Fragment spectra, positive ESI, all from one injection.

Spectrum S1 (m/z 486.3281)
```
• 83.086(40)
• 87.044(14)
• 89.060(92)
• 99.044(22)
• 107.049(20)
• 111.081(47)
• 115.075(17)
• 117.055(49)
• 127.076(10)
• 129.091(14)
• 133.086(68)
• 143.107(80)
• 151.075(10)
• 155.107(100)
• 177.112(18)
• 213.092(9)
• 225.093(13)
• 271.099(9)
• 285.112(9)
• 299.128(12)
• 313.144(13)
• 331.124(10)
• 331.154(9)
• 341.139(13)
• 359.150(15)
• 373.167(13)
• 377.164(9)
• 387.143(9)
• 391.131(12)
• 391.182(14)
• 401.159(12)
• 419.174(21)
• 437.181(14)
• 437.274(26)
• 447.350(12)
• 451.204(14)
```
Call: Ion C22H48NO10+, likely [M+NH4]+ of C22H44O10; structure open. (p = 0.96). Retention time: 7.0 min.
Peak formulas, by exact mass: 83.086 C6H11+; 87.044 C4H7O2+; 89.060 C4H9O2+; 99.044 C5H7O2+; 107.049 C7H7O+; 111.081 C7H11O+; 115.075 C6H11O2+; 117.055 C5H9O3+; 127.076 C7H11O2+; 129.091 C7H13O2+; 133.086 C6H13O3+; 143.107 C8H15O2+; 151.075 C9H11O2+; 155.107 C9H15O2+; 177.112 C8H17O4+; 213.092 C14H13O2+; 437.274 C21H41O9+ loss of CH7NO

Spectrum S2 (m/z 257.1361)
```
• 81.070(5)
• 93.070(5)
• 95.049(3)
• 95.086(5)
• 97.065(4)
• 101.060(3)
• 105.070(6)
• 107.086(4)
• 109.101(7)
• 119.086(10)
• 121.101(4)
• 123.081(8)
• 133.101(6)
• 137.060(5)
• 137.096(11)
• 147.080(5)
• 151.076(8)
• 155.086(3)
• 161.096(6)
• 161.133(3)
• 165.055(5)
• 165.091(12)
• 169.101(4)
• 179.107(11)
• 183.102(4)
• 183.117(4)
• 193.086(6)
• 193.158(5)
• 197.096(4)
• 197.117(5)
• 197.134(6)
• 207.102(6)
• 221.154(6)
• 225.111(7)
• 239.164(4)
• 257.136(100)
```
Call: Ion formula C11H22NaO5+; adduct and structure open. This ion alone may not settle the call. (p = 0.95). Retention time: 7.1 min.
Peak formulas, by exact mass: 81.070 C6H9+; 93.070 C7H9+; 95.049 C6H7O+; 95.086 C7H11+; 97.065 C6H9O+; 101.060 C5H9O2+; 105.070 C8H9+; 107.086 C8H11+; 109.101 C8H13+; 119.086 C9H11+; 121.101 C9H13+; 123.081 C8H11O+; 133.101 C10H13+; 137.060 C8H9O2+; 137.096 C9H13O+; 147.080 C10H11O+; 151.076 C9H11O2+; 161.096 C11H13O+ loss of H9NaO4; 165.091 C10H13O2+ loss of CH9NaO3; 179.107 C11H15O2+ loss of H7NaO3; 183.102 C10H15O3+ loss of CH7NaO2; 197.117 C11H17O3+ loss of H5NaO2; 225.111 C10H18NaO4+ loss of CH4O; 257.136 C11H22NaO5+ precursor

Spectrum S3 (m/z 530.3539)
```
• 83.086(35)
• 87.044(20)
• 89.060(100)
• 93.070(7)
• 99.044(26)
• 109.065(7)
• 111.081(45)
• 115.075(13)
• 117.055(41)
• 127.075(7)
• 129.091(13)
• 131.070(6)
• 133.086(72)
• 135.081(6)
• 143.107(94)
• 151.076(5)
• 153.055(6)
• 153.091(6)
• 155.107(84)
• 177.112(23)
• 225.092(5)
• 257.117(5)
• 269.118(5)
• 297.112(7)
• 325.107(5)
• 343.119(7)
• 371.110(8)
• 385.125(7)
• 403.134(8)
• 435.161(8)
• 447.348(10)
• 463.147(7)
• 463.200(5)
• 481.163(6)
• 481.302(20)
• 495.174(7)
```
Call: Ion C24H52NO11+, likely [M+NH4]+ of C24H48O11; structure open. (p = 0.94). Retention time: 7.1 min.
Peak formulas, by exact mass: 83.086 C6H11+; 87.044 C4H7O2+; 89.060 C4H9O2+; 93.070 C7H9+; 99.044 C5H7O2+; 109.065 C7H9O+; 111.081 C7H11O+; 115.075 C6H11O2+; 117.055 C5H9O3+; 127.075 C7H11O2+; 129.091 C7H13O2+; 131.070 C6H11O3+; 133.086 C6H13O3+; 135.081 C9H11O+; 143.107 C8H15O2+; 151.076 C9H11O2+; 153.055 C8H9O3+; 153.091 C9H13O2+; 155.107 C9H15O2+; 177.112 C8H17O4+; 225.092 C15H13O2+; 257.117 C16H17O3+; 269.118 C17H17O3+; 481.302 C23H45O10+ loss of CH7NO

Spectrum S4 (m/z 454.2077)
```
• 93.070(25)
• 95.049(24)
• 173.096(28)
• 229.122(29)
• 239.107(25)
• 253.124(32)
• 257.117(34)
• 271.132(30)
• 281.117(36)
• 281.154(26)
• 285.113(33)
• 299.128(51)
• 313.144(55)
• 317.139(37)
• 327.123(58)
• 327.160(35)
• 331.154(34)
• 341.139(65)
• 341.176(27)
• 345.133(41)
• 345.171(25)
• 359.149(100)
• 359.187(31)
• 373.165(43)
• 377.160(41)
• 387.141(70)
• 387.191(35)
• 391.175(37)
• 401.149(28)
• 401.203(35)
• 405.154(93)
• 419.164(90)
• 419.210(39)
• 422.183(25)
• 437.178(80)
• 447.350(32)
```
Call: Ion C22H32NO9+, likely [M+NH4]+ of C22H28O9; structure open. (p = 0.96). Retention time: 7.1 min.
Peak formulas, by exact mass: 93.070 C7H9+; 95.049 C6H7O+; 173.096 C12H13O+; 229.122 C15H17O2+; 239.107 C16H15O2+; 257.117 C16H17O3+; 271.132 C17H19O3+; 281.154 C19H21O2+; 313.144 C19H21O4+; 317.139 C18H21O5+; 327.123 C19H19O5+; 327.160 C20H23O4+; 331.154 C19H23O5+; 341.139 C20H21O5+; 341.176 C21H25O4+; 345.133 C19H21O6+; 345.171 C20H25O5+; 359.149 C20H23O6+ loss of C2H9NO3; 359.187 C21H27O5+ loss of CH5NO4; 373.165 C21H25O6+ loss of CH7NO3; 377.160 C20H25O7+ loss of C2H7NO2; 391.175 C21H27O7+ loss of CH5NO2; 405.154 C21H25O8+ loss of CH7NO

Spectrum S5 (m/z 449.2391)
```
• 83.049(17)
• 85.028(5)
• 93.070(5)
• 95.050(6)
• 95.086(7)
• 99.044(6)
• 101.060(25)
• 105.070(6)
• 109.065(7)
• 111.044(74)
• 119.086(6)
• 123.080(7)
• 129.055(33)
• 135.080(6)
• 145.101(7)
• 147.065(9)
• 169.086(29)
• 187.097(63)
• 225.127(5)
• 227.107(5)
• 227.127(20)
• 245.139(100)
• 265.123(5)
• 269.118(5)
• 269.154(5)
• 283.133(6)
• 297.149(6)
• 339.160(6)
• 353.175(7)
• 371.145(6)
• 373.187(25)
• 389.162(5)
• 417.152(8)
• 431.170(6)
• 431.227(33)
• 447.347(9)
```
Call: Ion C21H37O10+, likely [M+H]+ of C21H36O10; structure open. (p = 0.91). Retention time: 7.3 min.
Peak formulas, by exact mass: 83.049 C5H7O+; 85.028 C4H5O2+; 93.070 C7H9+; 95.050 C6H7O+; 95.086 C7H11+; 99.044 C5H7O2+; 101.060 C5H9O2+; 105.070 C8H9+; 109.065 C7H9O+; 111.044 C6H7O2+; 119.086 C9H11+; 123.080 C8H11O+; 129.055 C6H9O3+; 135.080 C9H11O+; 145.101 C11H13+; 147.065 C6H11O4+; 169.086 C9H13O3+; 187.097 C9H15O4+; 225.127 C16H17O+; 227.107 C15H15O2+; 245.139 C12H21O5+; 269.154 C18H21O2+; 373.187 C18H29O8+ loss of C3H8O2

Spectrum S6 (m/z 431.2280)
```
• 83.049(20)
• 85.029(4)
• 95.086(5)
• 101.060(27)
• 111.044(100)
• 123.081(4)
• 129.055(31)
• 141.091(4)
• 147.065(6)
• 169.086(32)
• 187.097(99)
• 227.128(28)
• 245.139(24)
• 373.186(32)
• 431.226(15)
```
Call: Ion formula C21H35O9+; adduct and structure open. (p = 0.92). Retention time: 7.4 min.
Peak formulas, by exact mass: 83.049 C5H7O+; 85.029 C4H5O2+; 95.086 C7H11+; 101.060 C5H9O2+; 111.044 C6H7O2+; 123.081 C8H11O+; 129.055 C6H9O3+; 141.091 C8H13O2+; 147.065 C6H11O4+; 169.086 C9H13O3+; 187.097 C9H15O4+; 227.128 C12H19O4+; 245.139 C12H21O5+; 373.186 C18H29O8+ loss of C3H6O; 431.226 C21H35O9+ precursor

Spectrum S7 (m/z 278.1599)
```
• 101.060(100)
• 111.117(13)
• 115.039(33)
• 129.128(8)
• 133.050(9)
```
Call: Level 4: C12H24NO6+. Retention time: 7.4 min.
Peak formulas, by exact mass: 101.060 C5H9O2+; 111.117 C8H15+; 115.039 C5H7O3+; 129.128 C8H17O+; 133.050 C5H9O4+

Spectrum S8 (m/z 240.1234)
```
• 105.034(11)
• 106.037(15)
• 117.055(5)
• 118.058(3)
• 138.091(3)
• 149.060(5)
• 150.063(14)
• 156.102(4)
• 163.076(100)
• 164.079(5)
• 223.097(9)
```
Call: Ion C12H18NO4+, likely [M+NH4]+ of C12H14O4; structure open. (p = 0.98). Retention time: 7.6 min.
Peak formulas, by exact mass: 105.034 C7H5O+; 117.055 C5H9O3+; 149.060 C9H9O2+ loss of C3H9NO2; 163.076 C10H11O2+ loss of C2H7NO2; 223.097 C12H15O4+ loss of NH3
Candidates for C12H14O4 [M+NH4]+, with the chance of each: dimethyl 2-methyl-2-phenylpropanedioate, COC(=O)C(C)(C(=O)OC)c1ccccc1 (0.11); other (0.89)

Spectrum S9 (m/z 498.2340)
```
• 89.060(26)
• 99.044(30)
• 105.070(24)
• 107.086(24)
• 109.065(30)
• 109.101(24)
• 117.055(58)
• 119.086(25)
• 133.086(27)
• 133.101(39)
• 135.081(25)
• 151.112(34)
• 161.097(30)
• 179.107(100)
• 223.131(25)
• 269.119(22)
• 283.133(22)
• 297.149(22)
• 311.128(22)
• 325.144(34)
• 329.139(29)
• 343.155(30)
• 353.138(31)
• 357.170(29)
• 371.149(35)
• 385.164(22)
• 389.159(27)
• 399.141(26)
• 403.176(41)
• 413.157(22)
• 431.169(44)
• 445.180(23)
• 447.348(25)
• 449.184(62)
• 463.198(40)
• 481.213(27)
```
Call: Ion C24H36NO10+, likely [M+NH4]+ of C24H32O10; structure open. (p = 0.95). Retention time: 7.7 min.
Peak formulas, by exact mass: 89.060 C4H9O2+; 99.044 C5H7O2+; 105.070 C8H9+; 107.086 C8H11+; 109.065 C7H9O+; 109.101 C8H13+; 117.055 C5H9O3+; 119.086 C9H11+; 133.086 C6H13O3+; 133.101 C10H13+; 135.081 C9H11O+; 151.112 C10H15O+; 161.097 C11H13O+; 179.107 C11H15O2+; 353.138 C21H21O5+; 357.170 C21H25O5+; 371.149 C21H23O6+; 389.159 C21H25O7+; 403.176 C22H27O7+ loss of C2H9NO3; 431.169 C23H27O8+ loss of CH9NO2; 463.198 C24H31O9+ loss of H2O + NH3

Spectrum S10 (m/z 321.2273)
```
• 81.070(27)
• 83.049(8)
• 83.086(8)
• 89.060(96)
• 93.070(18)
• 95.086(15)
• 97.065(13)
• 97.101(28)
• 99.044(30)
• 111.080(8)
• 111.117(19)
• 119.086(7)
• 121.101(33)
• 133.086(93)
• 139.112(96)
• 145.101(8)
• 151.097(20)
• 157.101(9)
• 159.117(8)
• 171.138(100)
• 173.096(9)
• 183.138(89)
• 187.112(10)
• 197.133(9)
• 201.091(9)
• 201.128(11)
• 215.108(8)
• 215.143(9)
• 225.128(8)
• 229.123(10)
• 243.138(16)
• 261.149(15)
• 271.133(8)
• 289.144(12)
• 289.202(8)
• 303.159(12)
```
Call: Ion C16H33O6+, likely [M+H]+ of C16H32O6; structure open. (p = 0.98). Retention time: 8.2 min.
Peak formulas, by exact mass: 81.070 C6H9+; 83.049 C5H7O+; 83.086 C6H11+; 89.060 C4H9O2+; 93.070 C7H9+; 95.086 C7H11+; 97.065 C6H9O+; 97.101 C7H13+; 99.044 C5H7O2+; 111.080 C7H11O+; 111.117 C8H15+; 119.086 C9H11+; 121.101 C9H13+; 133.086 C6H13O3+; 139.112 C9H15O+; 145.101 C11H13+; 151.097 C6H15O4+; 157.101 C12H13+; 159.117 C12H15+; 171.138 C10H19O2+; 173.096 C12H13O+; 289.202 C15H29O5+ loss of CH4O

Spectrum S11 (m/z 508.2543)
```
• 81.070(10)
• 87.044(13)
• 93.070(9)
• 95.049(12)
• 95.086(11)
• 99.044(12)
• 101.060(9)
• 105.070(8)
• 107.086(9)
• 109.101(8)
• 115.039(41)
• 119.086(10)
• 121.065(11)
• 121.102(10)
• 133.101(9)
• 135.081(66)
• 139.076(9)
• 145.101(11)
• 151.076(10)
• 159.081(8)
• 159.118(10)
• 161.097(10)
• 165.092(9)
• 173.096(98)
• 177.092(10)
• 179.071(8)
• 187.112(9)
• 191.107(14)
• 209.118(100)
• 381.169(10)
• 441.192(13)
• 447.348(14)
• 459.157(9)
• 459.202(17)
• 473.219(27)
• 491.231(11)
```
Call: Ion C26H38NO9+, likely [M+NH4]+ of C26H34O9; structure open. Likely class: Benzene and substituted derivatives. (p = 0.97). Retention time: 8.3 min.
Peak formulas, by exact mass: 81.070 C6H9+; 87.044 C4H7O2+; 93.070 C7H9+; 95.049 C6H7O+; 95.086 C7H11+; 99.044 C5H7O2+; 101.060 C5H9O2+; 105.070 C8H9+; 107.086 C8H11+; 109.101 C8H13+; 115.039 C5H7O3+; 119.086 C9H11+; 121.065 C8H9O+; 121.102 C9H13+; 133.101 C10H13+; 135.081 C9H11O+; 139.076 C8H11O2+; 145.101 C11H13+; 151.076 C9H11O2+; 159.081 C11H11O+; 159.118 C12H15+; 161.097 C11H13O+; 165.092 C10H13O2+; 173.096 C12H13O+; 177.092 C11H13O2+; 179.071 C10H11O3+; 187.112 C13H15O+; 191.107 C12H15O2+; 209.118 C12H17O3+; 381.169 C23H25O5+; 441.192 C25H29O7+ loss of CH9NO2; 459.202 C25H31O8+ loss of CH7NO; 473.219 C26H33O8+ loss of H2O + NH3

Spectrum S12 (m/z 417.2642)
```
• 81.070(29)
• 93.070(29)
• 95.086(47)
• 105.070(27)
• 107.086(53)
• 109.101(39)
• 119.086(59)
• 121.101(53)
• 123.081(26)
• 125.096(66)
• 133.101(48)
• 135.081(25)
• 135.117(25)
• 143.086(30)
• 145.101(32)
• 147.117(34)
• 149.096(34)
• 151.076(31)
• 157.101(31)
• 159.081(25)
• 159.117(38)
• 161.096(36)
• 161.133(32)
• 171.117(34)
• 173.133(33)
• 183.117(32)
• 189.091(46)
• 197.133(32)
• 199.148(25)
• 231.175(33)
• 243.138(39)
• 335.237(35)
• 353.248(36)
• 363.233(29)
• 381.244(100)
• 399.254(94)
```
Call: Ion formula C25H37O5+; adduct and structure open. (p = 1.00). Retention time: 8.3 min.
Peak formulas, by exact mass: 81.070 C6H9+; 93.070 C7H9+; 95.086 C7H11+; 105.070 C8H9+; 107.086 C8H11+; 109.101 C8H13+; 119.086 C9H11+; 121.101 C9H13+; 123.081 C8H11O+; 125.096 C8H13O+; 133.101 C10H13+; 135.081 C9H11O+; 135.117 C10H15+; 143.086 C11H11+; 145.101 C11H13+; 147.117 C11H15+; 149.096 C10H13O+; 151.076 C9H11O2+; 157.101 C12H13+; 159.081 C11H11O+; 159.117 C12H15+; 161.096 C11H13O+; 161.133 C12H17+; 171.117 C13H15+; 173.133 C13H17+; 183.117 C14H15+; 189.091 C12H13O2+; 197.133 C15H17+; 199.148 C15H19+; 231.175 C16H23O+; 243.138 C16H19O2+; 335.237 C24H31O+ loss of CH6O4; 353.248 C24H33O2+ loss of CH2O2 + H2O; 363.233 C25H31O2+ loss of 3 H2O; 381.244 C25H33O3+ loss of 2 H2O; 399.254 C25H35O4+ loss of H2O

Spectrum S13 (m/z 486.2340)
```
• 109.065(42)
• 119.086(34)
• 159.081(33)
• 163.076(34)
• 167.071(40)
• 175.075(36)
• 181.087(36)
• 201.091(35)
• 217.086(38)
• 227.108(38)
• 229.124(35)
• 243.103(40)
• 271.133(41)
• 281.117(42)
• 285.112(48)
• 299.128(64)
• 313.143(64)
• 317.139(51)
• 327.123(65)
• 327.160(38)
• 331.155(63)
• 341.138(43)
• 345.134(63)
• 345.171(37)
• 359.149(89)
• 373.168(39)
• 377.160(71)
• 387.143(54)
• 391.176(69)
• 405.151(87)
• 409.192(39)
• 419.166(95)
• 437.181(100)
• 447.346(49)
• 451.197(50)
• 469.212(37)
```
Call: Ion C23H36NO10+, likely [M+NH4]+ of C23H32O10; structure open. (p = 0.94). Retention time: 8.3 min.
Peak formulas, by exact mass: 109.065 C7H9O+; 119.086 C9H11+; 159.081 C11H11O+; 163.076 C10H11O2+; 167.071 C9H11O3+; 175.075 C11H11O2+; 181.087 C10H13O3+; 201.091 C13H13O2+; 217.086 C13H13O3+; 227.108 C15H15O2+; 243.103 C15H15O3+; 327.160 C20H23O4+; 341.138 C20H21O5+; 345.171 C20H25O5+; 359.149 C20H23O6+; 377.160 C20H25O7+; 391.176 C21H27O7+ loss of C2H9NO3; 437.181 C22H29O9+ loss of CH7NO; 451.197 C23H31O9+ loss of H2O + NH3

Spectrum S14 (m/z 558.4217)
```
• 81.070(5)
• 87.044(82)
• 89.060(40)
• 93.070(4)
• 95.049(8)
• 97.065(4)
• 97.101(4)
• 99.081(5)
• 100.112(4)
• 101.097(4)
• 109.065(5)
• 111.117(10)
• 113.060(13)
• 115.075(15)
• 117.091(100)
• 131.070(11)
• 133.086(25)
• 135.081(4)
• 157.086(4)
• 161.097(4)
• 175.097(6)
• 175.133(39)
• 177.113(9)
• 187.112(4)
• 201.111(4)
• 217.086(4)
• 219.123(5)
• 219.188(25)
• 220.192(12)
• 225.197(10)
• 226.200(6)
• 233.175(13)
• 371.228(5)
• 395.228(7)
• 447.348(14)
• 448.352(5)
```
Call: Ion C27H60NO10+, likely [M+NH4]+ of C27H56O10; structure open. Likely class: Organooxygen compounds. (p = 0.90). Retention time: 8.5 min.
Peak formulas, by exact mass: 81.070 C6H9+; 87.044 C4H7O2+; 89.060 C4H9O2+; 93.070 C7H9+; 95.049 C6H7O+; 99.081 C6H11O+; 109.065 C7H9O+; 111.117 C8H15+; 113.060 C6H9O2+; 115.075 C6H11O2+; 117.091 C6H13O2+; 131.070 C6H11O3+; 133.086 C6H13O3+; 175.097 C8H15O4+; 175.133 C9H19O3+; 177.113 C8H17O4+; 219.123 C10H19O5+; 233.175 C12H25O4+; 371.228 C16H35O9+

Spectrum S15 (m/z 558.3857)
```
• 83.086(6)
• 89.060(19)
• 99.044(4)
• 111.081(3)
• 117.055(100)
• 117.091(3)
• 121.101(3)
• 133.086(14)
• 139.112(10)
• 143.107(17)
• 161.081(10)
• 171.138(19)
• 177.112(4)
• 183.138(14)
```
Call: Ion C26H56NO11+, likely [M+NH4]+ of C26H52O11; structure open. (p = 0.99). Retention time: 8.6 min.
Peak formulas, by exact mass: 83.086 C6H11+; 89.060 C4H9O2+; 99.044 C5H7O2+; 117.055 C5H9O3+; 133.086 C6H13O3+; 139.112 C9H15O+; 143.107 C8H15O2+; 161.081 C7H13O4+; 171.138 C10H19O2+; 177.112 C8H17O4+; 183.138 C11H19O2+

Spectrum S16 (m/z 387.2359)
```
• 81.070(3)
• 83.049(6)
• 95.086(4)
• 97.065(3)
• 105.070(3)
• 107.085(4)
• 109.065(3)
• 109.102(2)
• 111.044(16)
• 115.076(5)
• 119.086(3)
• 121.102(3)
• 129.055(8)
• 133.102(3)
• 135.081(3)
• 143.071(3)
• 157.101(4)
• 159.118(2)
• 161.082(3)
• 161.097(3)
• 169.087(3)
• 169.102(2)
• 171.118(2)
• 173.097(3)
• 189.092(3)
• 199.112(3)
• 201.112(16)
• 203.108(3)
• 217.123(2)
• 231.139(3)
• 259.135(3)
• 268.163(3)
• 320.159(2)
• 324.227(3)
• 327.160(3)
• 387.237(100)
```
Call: Ion C18H36NaO7+, likely [M+Na]+ of C18H36O7; structure open. Likely class: Fatty Acyls. This ion alone may not settle the call. (p = 0.91). Retention time: 8.6 min.
Peak formulas, by exact mass: 81.070 C6H9+; 83.049 C5H7O+; 95.086 C7H11+; 97.065 C6H9O+; 105.070 C8H9+; 107.085 C8H11+; 109.065 C7H9O+; 109.102 C8H13+; 111.044 C6H7O2+; 115.076 C6H11O2+; 119.086 C9H11+; 121.102 C9H13+; 129.055 C6H9O3+; 133.102 C10H13+; 135.081 C9H11O+; 143.071 C7H11O3+; 157.101 C12H13+; 159.118 C12H15+; 161.082 C7H13O4+; 161.097 C11H13O+; 169.087 C9H13O3+; 169.102 C13H13+; 171.118 C13H15+; 173.097 C12H13O+; 189.092 C12H13O2+; 199.112 C14H15O+; 201.112 C10H17O4+; 203.108 C13H15O2+; 231.139 C15H19O2+; 387.237 C18H36NaO7+ precursor

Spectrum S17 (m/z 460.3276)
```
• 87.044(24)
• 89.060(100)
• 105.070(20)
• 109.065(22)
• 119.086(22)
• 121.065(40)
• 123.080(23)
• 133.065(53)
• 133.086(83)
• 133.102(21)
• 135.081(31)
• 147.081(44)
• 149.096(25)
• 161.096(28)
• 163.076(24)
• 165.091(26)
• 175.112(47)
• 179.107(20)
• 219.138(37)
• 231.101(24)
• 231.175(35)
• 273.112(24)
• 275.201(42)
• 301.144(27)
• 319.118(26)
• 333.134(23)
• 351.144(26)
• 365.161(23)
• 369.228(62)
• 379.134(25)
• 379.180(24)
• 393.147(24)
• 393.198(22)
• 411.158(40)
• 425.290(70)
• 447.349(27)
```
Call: Ion C24H46NO7+, likely [M+NH4]+ of C24H42O7; structure open. (p = 0.93). Retention time: 8.8 min.
Peak formulas, by exact mass: 87.044 C4H7O2+; 105.070 C8H9+; 109.065 C7H9O+; 119.086 C9H11+; 121.065 C8H9O+; 123.080 C8H11O+; 133.065 C9H9O+; 133.102 C10H13+; 135.081 C9H11O+; 147.081 C10H11O+; 149.096 C10H13O+; 161.096 C11H13O+; 163.076 C10H11O2+; 165.091 C10H13O2+; 175.112 C12H15O+; 179.107 C11H15O2+; 219.138 C14H19O2+; 231.101 C14H15O3+; 231.175 C16H23O+; 425.290 C24H41O6+ loss of H2O + NH3

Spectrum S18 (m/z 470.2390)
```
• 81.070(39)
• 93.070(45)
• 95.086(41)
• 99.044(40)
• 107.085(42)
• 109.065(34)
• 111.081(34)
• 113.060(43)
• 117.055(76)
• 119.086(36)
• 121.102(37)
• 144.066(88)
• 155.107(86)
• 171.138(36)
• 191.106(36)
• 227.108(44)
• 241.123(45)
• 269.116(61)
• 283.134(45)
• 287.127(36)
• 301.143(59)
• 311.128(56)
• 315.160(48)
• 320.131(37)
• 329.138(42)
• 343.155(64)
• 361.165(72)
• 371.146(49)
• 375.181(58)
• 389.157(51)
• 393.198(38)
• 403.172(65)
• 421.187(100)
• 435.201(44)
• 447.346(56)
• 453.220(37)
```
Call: Ion formula C23H36NO9+; adduct and structure open. (p = 1.00). Retention time: 8.9 min.
Peak formulas, by exact mass: 81.070 C6H9+; 93.070 C7H9+; 95.086 C7H11+; 99.044 C5H7O2+; 107.085 C8H11+; 109.065 C7H9O+; 111.081 C7H11O+; 113.060 C6H9O2+; 117.055 C5H9O3+; 119.086 C9H11+; 121.102 C9H13+; 155.107 C9H15O2+; 171.138 C10H19O2+; 191.106 C12H15O2+; 227.108 C15H15O2+; 241.123 C16H17O2+; 343.155 C20H23O5+; 361.165 C20H25O6+; 375.181 C21H27O6+ loss of C2H9NO3; 421.187 C22H29O8+ loss of CH7NO; 435.201 C23H31O8+ loss of H2O + NH3

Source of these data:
Source given for the study: environmental samples
Instrument: Q Exactive
Run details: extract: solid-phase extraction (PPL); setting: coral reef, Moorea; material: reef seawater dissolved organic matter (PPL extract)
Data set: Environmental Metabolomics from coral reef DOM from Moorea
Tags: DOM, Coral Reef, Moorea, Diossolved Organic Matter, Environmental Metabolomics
